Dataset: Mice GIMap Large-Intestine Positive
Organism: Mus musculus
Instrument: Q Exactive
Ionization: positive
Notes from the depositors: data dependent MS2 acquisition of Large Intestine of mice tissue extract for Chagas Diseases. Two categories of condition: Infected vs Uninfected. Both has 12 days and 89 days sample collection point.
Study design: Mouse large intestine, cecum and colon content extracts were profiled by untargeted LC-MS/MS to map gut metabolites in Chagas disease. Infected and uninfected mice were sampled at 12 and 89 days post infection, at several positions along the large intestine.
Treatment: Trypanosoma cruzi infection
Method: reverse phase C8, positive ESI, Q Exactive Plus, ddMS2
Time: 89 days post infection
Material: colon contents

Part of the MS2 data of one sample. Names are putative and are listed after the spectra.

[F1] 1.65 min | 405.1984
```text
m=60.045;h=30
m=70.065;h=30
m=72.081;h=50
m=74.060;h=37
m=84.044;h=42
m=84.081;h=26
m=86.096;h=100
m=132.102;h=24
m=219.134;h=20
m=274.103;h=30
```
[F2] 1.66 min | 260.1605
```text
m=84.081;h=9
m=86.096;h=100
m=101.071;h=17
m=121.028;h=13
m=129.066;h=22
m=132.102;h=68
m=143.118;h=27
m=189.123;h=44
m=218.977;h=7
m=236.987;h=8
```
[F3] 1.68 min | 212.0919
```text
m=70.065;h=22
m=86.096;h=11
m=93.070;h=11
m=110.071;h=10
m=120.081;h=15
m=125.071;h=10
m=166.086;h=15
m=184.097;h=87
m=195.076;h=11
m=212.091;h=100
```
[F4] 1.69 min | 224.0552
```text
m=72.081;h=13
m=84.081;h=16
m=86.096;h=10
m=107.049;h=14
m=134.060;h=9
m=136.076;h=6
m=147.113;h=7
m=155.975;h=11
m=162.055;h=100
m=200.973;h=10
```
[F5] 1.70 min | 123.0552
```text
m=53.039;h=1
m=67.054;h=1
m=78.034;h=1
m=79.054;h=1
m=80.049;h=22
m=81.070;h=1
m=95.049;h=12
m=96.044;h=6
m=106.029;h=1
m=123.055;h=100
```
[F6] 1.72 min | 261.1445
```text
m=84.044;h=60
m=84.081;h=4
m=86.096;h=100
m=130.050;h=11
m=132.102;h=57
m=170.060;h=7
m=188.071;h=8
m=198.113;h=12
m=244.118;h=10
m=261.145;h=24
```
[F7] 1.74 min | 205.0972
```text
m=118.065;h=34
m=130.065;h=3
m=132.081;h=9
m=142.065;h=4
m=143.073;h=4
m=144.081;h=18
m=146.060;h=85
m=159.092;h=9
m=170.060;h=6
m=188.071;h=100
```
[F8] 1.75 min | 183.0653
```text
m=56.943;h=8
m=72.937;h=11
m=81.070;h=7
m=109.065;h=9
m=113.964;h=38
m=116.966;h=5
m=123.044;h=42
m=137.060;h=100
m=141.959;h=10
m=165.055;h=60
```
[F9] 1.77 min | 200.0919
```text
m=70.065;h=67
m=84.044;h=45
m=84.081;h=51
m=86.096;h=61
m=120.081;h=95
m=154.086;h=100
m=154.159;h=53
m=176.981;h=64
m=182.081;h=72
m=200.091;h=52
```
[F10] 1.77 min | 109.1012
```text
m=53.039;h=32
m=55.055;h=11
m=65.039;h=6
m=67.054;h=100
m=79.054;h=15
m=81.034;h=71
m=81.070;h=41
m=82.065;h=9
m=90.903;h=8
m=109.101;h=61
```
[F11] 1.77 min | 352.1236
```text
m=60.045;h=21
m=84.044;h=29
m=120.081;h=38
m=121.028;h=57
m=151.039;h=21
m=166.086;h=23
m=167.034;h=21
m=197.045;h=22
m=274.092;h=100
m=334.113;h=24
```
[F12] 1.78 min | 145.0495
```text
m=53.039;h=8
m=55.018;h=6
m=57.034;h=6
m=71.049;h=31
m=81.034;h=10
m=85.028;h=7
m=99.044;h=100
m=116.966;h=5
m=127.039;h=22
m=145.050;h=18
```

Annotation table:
F1 (405.1984): C16H29N4O8+; most likely C16H28N4O8 as [M+H]+. No structure assigned.
F2 (260.1605): Peaks explained: 132.102 C6H14NO2+, 86.096 C5H12N+. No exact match. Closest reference: Gly-Ile, CCC(C)C(NC(=O)CN)C(=O)O ([M+H]+ 189.1234), shifted by +71.0371 (+C3H5NO). 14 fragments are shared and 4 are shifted. Formula C11H21N3O4, [M+H]+. Treat the relationship as a lead only.
F3 (212.0919): The ion is C10H14NO4+.
F4 (224.0552): The ion is C10H10NO5+.
F5 (123.0552): Tentative: Nicotinamide (C6H6N2O, [M+H]+), NC(=O)c1cccnc1, or a close isomer. Alternative with the same formula: Isonicotinamide (NC(=O)c1ccncc1).
F6 (261.1445): Neutral formula C11H20N2O5 ([M+H]+); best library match gamma-Glutamylleucine, SMILES CC(C)CC(N=C(O)CCC(N)C(=O)O)C(=O)O. A positional isomer or stereoisomer could give the same spectrum.
F7 (205.0972): Main product ions: 188.071 C11H10NO2+, 146.060 C9H8NO+, 118.065 C8H8N+. C11H12N2O2, seen as [M+H]+. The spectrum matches Tryptophan, NC(Cc1c[nH]c2ccccc12)C(=O)O (MSI level 2).
F8 (183.0653): C9H11O4+; most likely C9H10O4 as [M+H]+. No structure assigned.
Chance of each structure for C9H10O4 [M+H]+: 3,5-Dihydroxyphenylpropionoic acid, O=C(O)CCc1cc(O)cc(O)c1 (49%) | Dictyofuran A, Cc1cc2c(o1)CC(O)C(O)C2=O (4%) | not listed (47%)
F9 (200.0919): The ion is C9H14NO4+.
F10 (109.1012): The ion is C8H13+.
F11 (352.1236): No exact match. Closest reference: Aceneuramic acid, CC(=O)NC(C(O)CC(=O)C(=O)O)C(O)C(O)C(O)CO ([M+H]+ 310.1133), shifted by +42.0106 (+C2H2O). (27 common, 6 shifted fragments) Likely C13H21NO10, observed as [M+H]+. The link is tentative.
F12 (145.0495): Fragments: 127.039 C6H7O3+, 99.044 C5H7O2+, 71.049 C4H7O+. The ion is C6H9O4+.
